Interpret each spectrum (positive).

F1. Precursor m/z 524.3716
524.3708 100 C26H55NO7P+ (precursor)
184.0716 51 C9H12O4+•
227.1980 18
521.3201 17
104.1065 17 C5H14NO+
509.3663 10
466.2845 8
185.0762 8
242.8101 6
506.3650 6
305.2713 6
252.1814 5
447.2839 5 C23H44O6P+
155.0729 5
117.0739 4
345.2291 4
482.3087 4
522.5029 4
-> Fragments are those of a lysophosphatidylcholine. Mass fits LPC 18:0, C26H54NO7P, as [M+H]+. Branching and the place of the chain on the backbone are not determined. Eluted at 392 s.

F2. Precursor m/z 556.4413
539.4143 100 C28H59O9+
556.4433 74 C28H62NO9+ (precursor)
553.3033 54
133.0857 48 C6H13O3+
89.0601 44 C4H9O2+
540.4196 33
177.1095 22
117.0889 17
493.2733 14
85.1007 14 C6H13+
301.2646 13
99.1185 12
303.2310 11 C20H31O2+
149.1314 11 C11H17+
435.3146 11
554.2944 10
371.2297 10
149.0914 9
-> Likely formula C28H58O9 ([M+NH4]+, ion C28H62NO9+). Likely class: Organooxygen compounds. (p = 0.91). Eluted at 399 s.
Chance of each structure for C28H58O9 [M+NH4]+: Octaethylene glycol monododecyl ether, CCCCCCCCCCCCOCCOCCOCCOCCOCCOCCOCCOCCO, p=49%; other, p=51%

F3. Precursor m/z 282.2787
282.2781 100 C18H36NO+ (precursor)
247.2417 17 C18H31+
265.2533 16 C18H33O+
83.0860 11 C6H11+
191.1744 10
100.0761 9 C5H10NO+
137.1329 9 C10H17+
264.2679 7 C18H34N+
156.1426 7
121.0998 6
135.1166 6 C10H15+
97.1001 5 C7H13+
97.0647 5 C6H9O+
111.0794 5 C7H11O+
113.0973 4
193.1573 4
85.0691 4
129.1281 4 C8H17O+
-> Composition C18H36NO+; not identified further. (p = 0.99). Eluted at 435 s.

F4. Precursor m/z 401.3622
109.1008 100 C8H13+
127.1093 22
365.3412 12 C24H45O2+
110.1065 7
239.2419 7
383.3564 7
-> Composition C24H49O4+; not identified further. This ion alone may not settle the call. (p = 0.94). Eluted at 471 s.

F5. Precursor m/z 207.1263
207.1234 100 C10H15N4O+ (precursor)
165.1138 31 C8H13N4+
166.0968 18 C8H12N3O+
148.0856 9 C8H10N3+
168.0788 8
83.0611 7 C4H7N2+
165.0434 4
-> Composition C10H15N4O+; not identified further. (p = 0.92). Eluted at 557 s.

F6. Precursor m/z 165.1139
165.1117 100 C8H13N4+ (precursor)
124.0870 76 C6H10N3+
83.0606 32 C4H7N2+
148.0860 9 C8H10N3+
125.0727 8
122.0682 7
94.0275 7
96.9245 6
162.9930 5
-> Composition C8H13N4+; not identified further. (p = 1.00). Eluted at 589 s.

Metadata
Organism: Homo sapiens
Instrument: maXis
Study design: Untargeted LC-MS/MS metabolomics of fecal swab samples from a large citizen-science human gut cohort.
Material: feces
Clinical group: healthy
Extract: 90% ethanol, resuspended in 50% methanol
Project: AmericanGut3K dataset
